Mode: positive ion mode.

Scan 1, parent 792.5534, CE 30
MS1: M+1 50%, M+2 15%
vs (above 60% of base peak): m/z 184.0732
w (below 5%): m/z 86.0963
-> Tentative composition C45H79NO8P+. Observed at 501 s.

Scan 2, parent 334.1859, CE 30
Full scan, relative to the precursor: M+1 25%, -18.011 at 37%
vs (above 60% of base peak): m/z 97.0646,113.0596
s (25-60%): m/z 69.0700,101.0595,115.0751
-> Composition C15H28NO7+; not identified further. Estimated probability 0.96. Observed at 502 s.

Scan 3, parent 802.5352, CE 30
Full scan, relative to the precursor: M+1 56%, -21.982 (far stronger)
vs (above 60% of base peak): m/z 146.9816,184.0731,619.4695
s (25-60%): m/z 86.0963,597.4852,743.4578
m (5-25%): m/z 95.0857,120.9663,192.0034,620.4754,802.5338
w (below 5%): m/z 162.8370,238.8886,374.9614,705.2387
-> Fragments: 146.9816 C2H5NaO4P+, 86.0963 C5H12N+. C44H78NNaO8P+; most likely C44H78NO8P as [M+Na]+. No structure assigned. Estimated probability 0.94. Observed at 502 s.

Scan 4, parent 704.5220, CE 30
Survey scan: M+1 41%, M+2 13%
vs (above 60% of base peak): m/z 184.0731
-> Lipid: PC 30:1 (C38H74NO8P, [M+H]+). Observed at 502 s.

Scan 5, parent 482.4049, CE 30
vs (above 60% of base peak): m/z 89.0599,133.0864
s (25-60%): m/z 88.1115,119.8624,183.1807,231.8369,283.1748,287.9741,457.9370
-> Composition C25H56NO7+; not identified further. Estimated probability 0.98. Observed at 502 s.

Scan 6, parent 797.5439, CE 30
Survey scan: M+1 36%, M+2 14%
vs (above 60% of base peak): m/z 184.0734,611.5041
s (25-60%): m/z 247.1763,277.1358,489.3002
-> No annotation. Observed at 502 s.

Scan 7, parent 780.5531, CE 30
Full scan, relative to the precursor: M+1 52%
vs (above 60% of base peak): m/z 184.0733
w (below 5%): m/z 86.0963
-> C44H79NO8P+; most likely C44H78NO8P as [M+H]+. No structure assigned. Likely class: Glycerophospholipids. Estimated probability 1.00. Observed at 503 s.

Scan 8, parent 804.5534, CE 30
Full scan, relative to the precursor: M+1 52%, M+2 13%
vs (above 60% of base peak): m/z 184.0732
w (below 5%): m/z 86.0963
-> Lipid PC 38:7 (C46H78NO8P, [M+H]+); chains and positions are not fixed. Estimated probability 1.00. Observed at 503 s.

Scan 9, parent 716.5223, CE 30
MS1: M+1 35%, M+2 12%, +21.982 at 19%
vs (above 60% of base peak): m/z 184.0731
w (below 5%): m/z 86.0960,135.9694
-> Composition C39H75NO8P+; not identified further. Estimated probability 0.96. Observed at 504 s.

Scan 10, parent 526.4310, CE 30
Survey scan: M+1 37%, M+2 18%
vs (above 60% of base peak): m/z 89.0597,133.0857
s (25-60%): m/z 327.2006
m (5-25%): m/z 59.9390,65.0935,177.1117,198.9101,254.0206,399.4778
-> C27H60NO8+; most likely C27H56O8 as [M+NH4]+. No structure assigned. Likely class: Organooxygen compounds. Estimated probability 0.94. Observed at 504 s.
Candidates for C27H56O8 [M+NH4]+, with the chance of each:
- CCCCCCCCCCCCCOCCOCCOCCOCCOCCOCCOCCO 0.19
- CCCCCCCCCCCC(C)OCCOCCOCCOCCOCCOCCOCCO (in silico) 0.10
- other 0.71

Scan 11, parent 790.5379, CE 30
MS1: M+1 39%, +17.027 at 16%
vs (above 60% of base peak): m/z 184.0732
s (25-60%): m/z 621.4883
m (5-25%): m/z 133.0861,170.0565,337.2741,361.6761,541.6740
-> Composition C45H77NO8P+; not identified further. Likely class: Glycerophospholipids. Estimated probability 0.99. Observed at 505 s.

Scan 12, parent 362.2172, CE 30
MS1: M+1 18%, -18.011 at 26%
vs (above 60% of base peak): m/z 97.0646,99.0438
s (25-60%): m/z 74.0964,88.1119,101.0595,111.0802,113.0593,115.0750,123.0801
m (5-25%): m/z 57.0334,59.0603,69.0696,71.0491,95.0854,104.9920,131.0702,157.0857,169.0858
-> Tentative composition C17H32NO7+. Estimated probability 0.59. Observed at 506 s.

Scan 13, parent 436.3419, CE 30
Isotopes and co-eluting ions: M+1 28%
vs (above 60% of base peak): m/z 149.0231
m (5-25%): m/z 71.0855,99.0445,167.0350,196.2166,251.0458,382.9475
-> C26H46NO4+; most likely C26H42O4 as [M+NH4]+. No structure assigned. Likely class: Benzene and substituted derivatives. Estimated probability 0.91. Observed at 506 s.
Candidates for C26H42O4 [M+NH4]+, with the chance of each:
- Dinonyl phthalate, CCCCCCCCCOC(=O)c1ccccc1C(=O)OCCCCCCCCC 0.11
- Octyl decyl phthalate, CCCCCCCCCCOC(=O)c1ccccc1C(=O)OCCCCCCCC 0.05
- 1-O-heptyl 2-O-undecyl benzene-1,2-dicarboxylate, CCCCCCCCCCCOC(=O)c1ccccc1C(=O)OCCCCCCC 0.04
- bis(2-ethylheptyl) benzene-1,2-dicarboxylate, CCCCCC(CC)COC(=O)c1ccccc1C(=O)OCC(CC)CCCCC 0.03
- other 0.77

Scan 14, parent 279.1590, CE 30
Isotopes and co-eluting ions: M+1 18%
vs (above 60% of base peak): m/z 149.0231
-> Composition C16H23O4+; not identified further. Likely class: Benzene and substituted derivatives. Estimated probability 1.00. Observed at 506 s.
Candidates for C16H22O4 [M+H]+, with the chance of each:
- Dibutyl phthalate, CCCCOC(=O)c1ccccc1C(=O)OCCCC 0.26
- Diisobutyl phthalate, CC(C)COC(=O)c1ccccc1C(=O)OCC(C)C 0.09
- Octyl hydrogen phthalate, CCCCCCCCOC(=O)c1ccccc1C(=O)O 0.07
- other 0.58

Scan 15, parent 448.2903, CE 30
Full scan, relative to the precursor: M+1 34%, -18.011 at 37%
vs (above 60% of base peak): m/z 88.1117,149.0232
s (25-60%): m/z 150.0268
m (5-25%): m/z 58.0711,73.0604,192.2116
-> No confident match or formula. Observed at 506 s.

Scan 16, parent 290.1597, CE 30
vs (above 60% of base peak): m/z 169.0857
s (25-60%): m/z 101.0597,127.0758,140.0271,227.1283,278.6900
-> Composition C13H24NO6+; not identified further. Estimated probability 0.95. Observed at 506 s.

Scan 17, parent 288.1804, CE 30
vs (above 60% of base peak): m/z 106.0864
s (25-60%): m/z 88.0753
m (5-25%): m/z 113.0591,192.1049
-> Composition C14H26NO5+; not identified further. Estimated probability 0.97. Observed at 506 s.

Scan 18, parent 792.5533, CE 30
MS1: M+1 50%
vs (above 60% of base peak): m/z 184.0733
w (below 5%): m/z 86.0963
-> Tentative composition C45H79NO8P+. Observed at 508 s.

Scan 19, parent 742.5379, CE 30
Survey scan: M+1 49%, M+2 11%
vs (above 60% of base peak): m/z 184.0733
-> C41H77NO8P+; most likely C41H76NO8P as [M+H]+. No structure assigned. Likely class: Glycerophospholipids. Estimated probability 0.95. Observed at 508 s.

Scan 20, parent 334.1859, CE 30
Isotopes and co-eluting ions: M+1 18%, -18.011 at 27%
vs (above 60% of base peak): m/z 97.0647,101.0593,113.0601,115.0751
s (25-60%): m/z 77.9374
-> Composition C15H28NO7+; not identified further. Estimated probability 0.91. Observed at 508 s.

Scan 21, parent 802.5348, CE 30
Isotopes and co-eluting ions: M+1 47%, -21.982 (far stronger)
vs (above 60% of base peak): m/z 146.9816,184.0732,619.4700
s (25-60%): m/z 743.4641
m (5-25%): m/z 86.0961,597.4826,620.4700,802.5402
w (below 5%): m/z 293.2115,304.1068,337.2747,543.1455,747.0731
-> C44H78NNaO8P+; most likely C44H78NO8P as [M+Na]+. No structure assigned. Likely class: Glycerophospholipids. Estimated probability 0.95. Observed at 508 s.

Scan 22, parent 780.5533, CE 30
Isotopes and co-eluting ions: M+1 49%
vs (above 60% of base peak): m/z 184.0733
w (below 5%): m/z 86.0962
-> C44H79NO8P+; most likely C44H78NO8P as [M+H]+. No structure assigned. Likely class: Glycerophospholipids. Estimated probability 1.00. Observed at 509 s.

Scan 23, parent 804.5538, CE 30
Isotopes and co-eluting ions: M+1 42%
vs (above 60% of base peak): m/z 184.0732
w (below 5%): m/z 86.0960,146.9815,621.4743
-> Fragments: 184.0732 C5H15NO4P+, 86.0960 C5H12N+. Lipid PC 38:7 (C46H78NO8P, [M+H]+); chains and positions are not fixed. Estimated probability 1.00. Observed at 509 s.

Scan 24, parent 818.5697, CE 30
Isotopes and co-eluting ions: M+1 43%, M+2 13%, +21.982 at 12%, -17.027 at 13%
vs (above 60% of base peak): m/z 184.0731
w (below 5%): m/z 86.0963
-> Composition C47H81NO8P+; not identified further. Likely class: Glycerophospholipids. Estimated probability 0.94. Observed at 509 s.

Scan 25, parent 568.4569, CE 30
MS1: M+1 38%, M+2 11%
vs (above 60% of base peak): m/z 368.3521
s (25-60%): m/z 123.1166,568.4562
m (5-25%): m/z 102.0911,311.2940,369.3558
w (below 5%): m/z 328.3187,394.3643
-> Composition C33H62NO6+; not identified further. Likely class: Fatty Acyls. Estimated probability 0.99. Observed at 511 s.

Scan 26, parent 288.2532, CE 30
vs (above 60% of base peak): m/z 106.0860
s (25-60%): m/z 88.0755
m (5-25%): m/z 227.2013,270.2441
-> [M+H]+ of C16H33NO3: Lauryl diethanolamide, CCCCCCCCCCCC(=O)N(CCO)CCO, or an isomer much like it. Likely class: Fatty Acyls. Estimated probability 0.99. Observed at 511 s.
Candidates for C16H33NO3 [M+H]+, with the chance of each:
- Lauryl diethanolamide, CCCCCCCCCCCC(=O)N(CCO)CCO 0.16
- other 0.84

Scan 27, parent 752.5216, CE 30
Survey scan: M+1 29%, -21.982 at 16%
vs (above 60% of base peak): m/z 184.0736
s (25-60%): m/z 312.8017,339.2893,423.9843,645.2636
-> PC 34:5, C42H74NO8P, [M+H]+; phosphatidylcholine by its class-specific fragments. Observed at 511 s.

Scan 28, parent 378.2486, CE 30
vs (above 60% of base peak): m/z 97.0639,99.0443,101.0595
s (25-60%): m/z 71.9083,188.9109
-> Composition C18H36NO7+; not identified further. Estimated probability 0.92. Observed at 511 s.

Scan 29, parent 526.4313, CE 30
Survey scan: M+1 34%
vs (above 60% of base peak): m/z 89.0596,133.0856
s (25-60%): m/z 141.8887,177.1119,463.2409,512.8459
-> C27H60NO8+; most likely C27H56O8 as [M+NH4]+. No structure assigned. Estimated probability 0.92. Observed at 511 s.
Candidates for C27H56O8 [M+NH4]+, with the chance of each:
- CCCCCCCCCCCCCOCCOCCOCCOCCOCCOCCOCCO 0.19
- CCCCCCCCCCCC(C)OCCOCCOCCOCCOCCOCCOCCO (in silico) 0.10
- other 0.71

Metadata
Source: Caenorhabditis elegans
Instrument: Thermo Orbitrap ID-X Tribrid
Time: day 1 adult
Medium: NGM plates with OP50, 51 mM NaCl
Method: positive mode lipidomics, C18
Genotype: osm-8(dr170) mutant
Material: whole worms (day 1 adults)
Sample: sample source: C.Elegans tissue
Data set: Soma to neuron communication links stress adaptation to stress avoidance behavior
